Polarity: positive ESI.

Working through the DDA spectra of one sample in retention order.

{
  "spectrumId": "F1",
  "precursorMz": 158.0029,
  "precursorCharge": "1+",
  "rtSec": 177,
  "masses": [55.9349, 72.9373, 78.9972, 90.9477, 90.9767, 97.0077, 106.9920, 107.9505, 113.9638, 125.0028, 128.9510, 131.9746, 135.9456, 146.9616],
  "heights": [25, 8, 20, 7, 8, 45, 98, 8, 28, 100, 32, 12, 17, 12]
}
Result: Not annotated.

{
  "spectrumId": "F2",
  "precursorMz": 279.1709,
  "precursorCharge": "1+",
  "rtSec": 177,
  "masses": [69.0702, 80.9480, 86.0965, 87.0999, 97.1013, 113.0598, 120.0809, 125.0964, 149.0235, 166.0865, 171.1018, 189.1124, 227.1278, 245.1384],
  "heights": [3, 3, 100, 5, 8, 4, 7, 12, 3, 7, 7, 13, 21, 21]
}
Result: Ion C15H23N2O3+, likely [M+H]+ of C15H22N2O3; structure open. Likely class: Carboxylic acids and derivatives.
Ranked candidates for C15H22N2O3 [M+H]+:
H-Leu-Phe-OH, CC(C)CC(N)C(=O)NC(Cc1ccccc1)C(=O)O, p=6%
H-Ile-Phe, CCC(C)C(N)C(=O)NC(Cc1ccccc1)C(=O)O, p=4%
something else, p=90%
Peak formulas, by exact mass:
86.0965 = C5H12N+
97.1013 = C7H13+
120.0809 = C8H10N+
125.0964 = C8H13O+
166.0865 = C9H12NO2+
171.1018 = C9H15O3+

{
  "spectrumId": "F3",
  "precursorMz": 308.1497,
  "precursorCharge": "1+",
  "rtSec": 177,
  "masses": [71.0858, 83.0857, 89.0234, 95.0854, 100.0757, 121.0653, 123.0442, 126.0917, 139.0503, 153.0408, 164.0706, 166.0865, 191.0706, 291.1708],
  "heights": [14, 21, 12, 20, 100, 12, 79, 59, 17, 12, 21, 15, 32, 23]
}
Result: The ion is C16H22NO5+.
Peak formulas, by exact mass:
71.0858 = C5H11+
83.0857 = C6H11+
89.0234 = C3H5O3+
95.0854 = C7H11+
100.0757 = C5H10NO+
121.0653 = C8H9O+
123.0442 = C7H7O2+
126.0917 = C7H12NO+
164.0706 = C9H10NO2+
166.0865 = C9H12NO2+
191.0706 = C11H11O3+

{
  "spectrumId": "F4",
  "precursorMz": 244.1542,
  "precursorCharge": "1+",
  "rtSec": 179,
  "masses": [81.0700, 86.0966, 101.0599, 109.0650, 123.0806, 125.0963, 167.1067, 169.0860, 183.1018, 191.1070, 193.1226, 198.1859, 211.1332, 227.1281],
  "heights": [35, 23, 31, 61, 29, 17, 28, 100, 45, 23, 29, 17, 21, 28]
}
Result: The ion is C12H22NO4+.
Peak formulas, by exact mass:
81.0700 = C6H9+
101.0599 = C5H9O2+
109.0650 = C7H9O+
123.0806 = C8H11O+
125.0963 = C8H13O+
167.1067 = C10H15O2+ (C2H7NO2 lost)
169.0860 = C9H13O3+ (C3H9NO lost)
183.1018 = C10H15O3+ (C2H7NO lost)
191.1070 = C12H15O2+ (2 H2O + NH3 lost)
227.1281 = C12H19O4+ (NH3 lost)

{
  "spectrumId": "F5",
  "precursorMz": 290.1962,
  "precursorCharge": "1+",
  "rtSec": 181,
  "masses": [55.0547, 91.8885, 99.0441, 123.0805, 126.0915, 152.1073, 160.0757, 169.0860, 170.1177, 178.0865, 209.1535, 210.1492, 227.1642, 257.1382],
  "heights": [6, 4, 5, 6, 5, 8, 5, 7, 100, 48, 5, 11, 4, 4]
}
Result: Ion C14H28NO5+, likely [M+H]+ of C14H27NO5; structure open.
Peak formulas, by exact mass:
55.0547 = C4H7+
99.0441 = C5H7O2+
123.0805 = C8H11O+
126.0915 = C7H12NO+
152.1073 = C9H14NO+
170.1177 = C9H16NO2+
209.1535 = C13H21O2+ (CH7NO3 lost)
210.1492 = C12H20NO2+ (C2H8O3 lost)
227.1642 = C13H23O3+ (CH5NO2 lost)

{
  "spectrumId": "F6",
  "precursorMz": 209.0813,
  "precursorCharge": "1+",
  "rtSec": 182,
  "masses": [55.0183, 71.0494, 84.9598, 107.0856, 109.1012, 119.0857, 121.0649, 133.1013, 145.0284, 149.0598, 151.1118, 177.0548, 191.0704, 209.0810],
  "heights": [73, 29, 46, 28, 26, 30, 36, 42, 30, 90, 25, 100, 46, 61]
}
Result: The ion is best explained as C11H13O4+.
Peak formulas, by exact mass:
55.0183 = C3H3O+
71.0494 = C4H7O+
107.0856 = C8H11+
109.1012 = C8H13+ (C3O4 lost)
119.0857 = C9H11+ (C2H2O4 lost)
121.0649 = C8H9O+ (C3H4O3 lost)
145.0284 = C9H5O2+ (C2H8O2 lost)
149.0598 = C9H9O2+ (C2H4O2 lost)
177.0548 = C10H9O3+ (CH4O lost)
191.0704 = C11H11O3+ (H2O lost)
209.0810 = C11H13O4+ (precursor)

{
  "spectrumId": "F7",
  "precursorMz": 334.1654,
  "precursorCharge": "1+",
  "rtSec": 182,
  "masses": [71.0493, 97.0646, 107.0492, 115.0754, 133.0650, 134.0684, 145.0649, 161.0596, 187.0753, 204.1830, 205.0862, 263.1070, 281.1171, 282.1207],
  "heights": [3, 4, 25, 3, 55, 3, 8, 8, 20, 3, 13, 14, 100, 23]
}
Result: Ion C18H24NO5+, likely [M+NH4]+ of C18H20O5; structure open.
Peak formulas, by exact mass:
107.0492 = C7H7O+
133.0650 = C9H9O+
145.0649 = C10H9O+
161.0596 = C10H9O2+
187.0753 = C12H11O2+
205.0862 = C12H13O3+
263.1070 = C18H15O2+ (H9NO3 lost)
281.1171 = C18H17O3+ (2 H2O + NH3 lost)

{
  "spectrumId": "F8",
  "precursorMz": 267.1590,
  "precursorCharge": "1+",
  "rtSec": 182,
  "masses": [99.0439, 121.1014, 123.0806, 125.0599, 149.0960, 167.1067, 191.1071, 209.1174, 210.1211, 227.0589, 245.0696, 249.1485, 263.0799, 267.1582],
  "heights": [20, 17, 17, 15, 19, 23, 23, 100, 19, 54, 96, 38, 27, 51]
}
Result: The ion is C15H23O4+.
Peak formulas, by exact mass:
99.0439 = C5H7O2+
121.1014 = C9H13+
123.0806 = C8H11O+
125.0599 = C7H9O2+
149.0960 = C10H13O+
167.1067 = C10H15O2+
191.1071 = C12H15O2+ (C3H8O2 lost)
209.1174 = C12H17O3+ (C3H6O lost)
249.1485 = C15H21O3+ (H2O lost)
267.1582 = C15H23O4+ (precursor)
